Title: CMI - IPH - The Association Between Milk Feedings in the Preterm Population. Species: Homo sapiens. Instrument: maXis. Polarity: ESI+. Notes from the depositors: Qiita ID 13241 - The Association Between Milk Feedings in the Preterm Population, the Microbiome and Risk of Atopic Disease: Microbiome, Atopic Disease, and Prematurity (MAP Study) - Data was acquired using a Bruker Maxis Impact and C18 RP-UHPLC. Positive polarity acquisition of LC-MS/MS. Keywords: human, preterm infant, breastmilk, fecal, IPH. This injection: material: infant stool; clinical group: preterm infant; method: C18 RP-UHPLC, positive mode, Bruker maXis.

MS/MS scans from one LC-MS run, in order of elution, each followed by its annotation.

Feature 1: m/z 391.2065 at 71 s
strong (>30%): 230.1383 [C11H20NO4+ loss of C6H11NO4] 307.1657 [C16H23N2O4+ loss of CH8O4]
medium (5-30%): 116.0704 [C5H10NO2+] 128.1073 [C7H14NO+] 164.1050 170.0804 [C8H12NO3+] 194.1184 [C11H16NO2+ loss of C6H15NO6] 212.1292 [C11H18NO3+ loss of C6H13NO5] 229.1559 [C11H21N2O3+ loss of C6H10O5] 231.1406 242.1006 355.1862 [C17H27N2O6+ loss of 2 H2O] 373.1979 [C17H29N2O7+ loss of H2O]
weak (<5%): 86.0956 [C5H12N+] 127.0384 149.0236 170.1162 213.1339 248.1540 308.1683 337.1761 356.1900
Call: C17H31N2O8+; most likely C17H30N2O8 as [M+H]+. No structure assigned. Estimated probability 0.94.
Chance of each structure for C17H30N2O8 [M+H]+: CC(C)CC(NCC(=O)C(O)C(O)C(O)CO)C(=O)N1CCCC1C(=O)O (in silico), p=0.17; CCC(C)C(NCC(=O)C(O)C(O)C(O)CO)C(=O)N1CCCC1C(=O)O (in silico), p=0.03; not listed, p=0.80

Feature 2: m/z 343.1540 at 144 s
strong (>30%): 105.0334 [C7H5O+] 163.0747 [C10H11O2+ loss of C10H12O3]
medium (5-30%): 106.0359 164.0785
weak (<5%): 131.0014
Call: [M+H]+ of C20H22O5: Di(propylene glycol) dibenzoate, CC(COCC(C)OC(=O)c1ccccc1)OC(=O)c1ccccc1, or an isomer much like it. Estimated probability 0.90.
Chance of each structure for C20H22O5 [M+H]+: Di(propylene glycol) dibenzoate, CC(COCC(C)OC(=O)c1ccccc1)OC(=O)c1ccccc1, p=0.30; 2-(2-benzoyloxypropoxy)propyl benzoate, CC(COC(=O)c1ccccc1)OCC(C)OC(=O)c1ccccc1, p=0.15; 3-(3-benzoyloxypropoxy)propyl benzoate, O=C(OCCCOCCCOC(=O)c1ccccc1)c1ccccc1, p=0.11; 2-(1-benzoyloxypropan-2-yloxy)propyl benzoate, CC(COC(=O)c1ccccc1)OC(C)COC(=O)c1ccccc1, p=0.06; not listed, p=0.38

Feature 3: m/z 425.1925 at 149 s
strong (>30%): 246.1121 [C14H16NO3+ loss of C6H13NO5] 264.1225 [C14H18NO4+ loss of C6H11NO4] 341.1492 [C19H21N2O4+ loss of CH8O4] 389.1709 [C20H25N2O6+ loss of 2 H2O]
medium (5-30%): 114.0534 116.0712 [C5H10NO2+] 120.0804 [C8H10N+] 130.0646 [C9H8N+] 131.0019 162.0894 171.0804 [C12H11O+] 186.0923 [C12H12NO+] 198.0920 [C13H12NO+] 202.0869 [C12H12NO2+] 242.0996 247.1205 [C14H17NO3+•] 263.1381 [C14H19N2O3+ loss of C6H10O5] 265.1252 342.1498 371.1641 390.1760 407.1809 [C20H27N2O7+ loss of H2O]
Call: C20H29N2O8+; most likely C20H28N2O8 as [M+H]+. No structure assigned. Estimated probability 0.99.
Chance of each structure for C20H28N2O8 [M+H]+: O=C(CNC(Cc1ccccc1)C(=O)N1CCCC1C(=O)O)C(O)C(O)C(O)CO (in silico), p=0.19; O=C(O)C1CCCN1C(=O)C(Cc1ccccc1)NCC1(O)OC(CO)C(O)C1O (in silico), p=0.04; not listed, p=0.77

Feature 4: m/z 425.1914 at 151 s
strong (>30%): 264.1228 [C14H18NO4+ loss of C6H11NO4] 341.1500 [C19H21N2O4+ loss of CH8O4] 389.1691 [C20H25N2O6+ loss of 2 H2O]
medium (5-30%): 116.0723 120.0805 [C8H10N+] 130.0649 [C9H8N+] 131.0017 144.0802 [C10H10N+] 149.0124 198.0921 [C13H12NO+] 210.0956 213.1240 [C10H17N2O3+] 228.1008 [C14H14NO2+ loss of C6H15NO6] 244.0968 [C14H14NO3+ loss of C6H15NO5] 246.1138 [C14H16NO3+ loss of C6H13NO5] 247.1152 263.1393 [C14H19N2O3+ loss of C6H10O5] 265.1281 342.1533 371.1606 [C20H23N2O5+ loss of 3 H2O] 390.1780 407.1799 [C20H27N2O7+ loss of H2O]
Call: C20H29N2O8+; most likely C20H28N2O8 as [M+H]+. No structure assigned. Estimated probability 0.98.
Chance of each structure for C20H28N2O8 [M+H]+: O=C(CNC(Cc1ccccc1)C(=O)N1CCCC1C(=O)O)C(O)C(O)C(O)CO (in silico), p=0.19; O=C(O)C1CCCN1C(=O)C(Cc1ccccc1)NCC1(O)OC(CO)C(O)C1O (in silico), p=0.04; not listed, p=0.77

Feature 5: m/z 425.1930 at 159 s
strong (>30%): 264.1230 [C14H18NO4+ loss of C6H11NO4] 341.1491 [C19H21N2O4+ loss of CH8O4] 389.1714 [C20H25N2O6+ loss of 2 H2O]
medium (5-30%): 116.0714 [C5H10NO2+] 120.0806 [C8H10N+] 132.0806 [C9H10N+] 144.0804 [C10H10N+] 162.0919 [C10H12NO+] 171.0815 [C12H11O+] 198.0914 [C13H12NO+] 202.0853 [C12H12NO2+] 210.0911 [C14H12NO+] 228.1024 [C14H14NO2+ loss of C6H15NO6] 242.1034 [C11H16NO5+ loss of C9H13NO3] 246.1121 [C14H16NO3+ loss of C6H13NO5] 247.1188 [C11H19O6+ loss of C9H10N2O2] 263.1395 [C14H19N2O3+ loss of C6H10O5] 265.1262 342.1531 371.1603 [C20H23N2O5+ loss of 3 H2O] 390.1742 407.1821 [C20H27N2O7+ loss of H2O]
Call: C20H29N2O8+; most likely C20H28N2O8 as [M+H]+. No structure assigned. Estimated probability 0.99.
Chance of each structure for C20H28N2O8 [M+H]+: O=C(CNC(Cc1ccccc1)C(=O)N1CCCC1C(=O)O)C(O)C(O)C(O)CO (in silico), p=0.19; O=C(O)C1CCCN1C(=O)C(Cc1ccccc1)NCC1(O)OC(CO)C(O)C1O (in silico), p=0.04; not listed, p=0.77

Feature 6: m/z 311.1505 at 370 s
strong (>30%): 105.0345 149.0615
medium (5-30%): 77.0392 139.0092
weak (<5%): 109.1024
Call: Not annotated.

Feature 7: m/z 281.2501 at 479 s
strong (>30%): 69.0709 [C5H9+] 81.0706 [C6H9+] 83.0861 [C6H11+ loss of C12H22O2] 91.0561 93.0708 [C7H9+ loss of C11H24O2] 95.0866 [C7H11+ loss of C11H22O2] 97.1029 105.0711 [C8H9+ loss of C10H24O2] 107.0857 [C8H11+ loss of C10H22O2] 109.1025 [C8H13+ loss of C10H20O2] 119.0856 [C9H11+ loss of C9H22O2] 121.1021 [C9H13+ loss of C9H20O2] 133.1025 [C10H13+ loss of C8H20O2] 175.1506
medium (5-30%): 97.0665 123.0811 [C8H11O+ loss of C10H22O] 123.1187 135.1181 [C10H15+ loss of C8H18O2] 147.1194 149.1320 [C11H17+ loss of C7H16O2] 161.1337 245.2290
Call: Ion formula C18H33O2+; adduct and structure open. Estimated probability 1.00.

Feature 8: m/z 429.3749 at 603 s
strong (>30%): 165.0912 [C10H13O2+]
medium (5-30%): 123.0425 137.0955 [C9H13O+] 149.0966 [C10H13O+] 163.1118 [C11H15O+] 166.0947 177.0921 [C11H13O2+] 191.1069 [C12H15O2+] 205.1225 [C13H17O2+] 219.1381 [C14H19O2+] 429.3731 [C29H49O2+ (precursor)]
weak (<5%): 121.1013 135.0802 [C9H11O+] 139.0744 175.1126 [C12H15O+] 179.1075 [C11H15O2+] 181.0856 189.1290 192.1106 201.1276 [C14H17O+] 203.1067 [C13H15O2+] 247.1680
Call: Ion formula C29H49O2+; adduct and structure open. Estimated probability 0.99.
Chance of each structure: Cc1c(C)c2c(c(C)c1O)C=CC(C)(CCCC(C)CCCC(C)CCCC(C)C)O2 as [M+H]+, p=0.12; Tocopherylquinone, CC1=C(C)C(=O)C(CCC(C)(O)CCCC(C)CCCC(C)CCCC(C)C)=C(C)C1=O as [M+H-H2O]+, p=0.09; Cc1c(C)c2c(c(C)c1O)CCC(C)(CCCC(C)CCCC(C)CCCC(C)(C)O)O2 as [M+H-H2O]+, p=0.04; 13-hydroxy-alpha-tocopherol, Cc1c(C)c2c(c(C)c1O)CCC(C)(CCCC(C)CCCC(C)CCCC(C)CO)O2 as [M+H-H2O]+, p=0.03; not listed, p=0.72

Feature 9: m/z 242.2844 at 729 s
strong (>30%): 142.1588 [C9H20N+ loss of C7H16] 186.2214 [C12H28N+ loss of C4H8] 242.2843 [C16H36N+ (precursor)]
medium (5-30%): 100.1119 [C6H14N+ loss of C10H22] 130.1588 [C8H20N+ loss of C8H16] 143.1622 184.2057 [C12H26N+ loss of C4H10]
weak (<5%): 162.1030 187.2253
Call: C16H36N, seen as [M]+; assigned to Tetrabutylammonium, CCCC[N+](CCCC)(CCCC)CCCC. Estimated probability 0.97.
Chance of each structure for C16H36N [M]+: Tetrabutylammonium, CCCC[N+](CCCC)(CCCC)CCCC, p=0.97; not listed, p=0.03
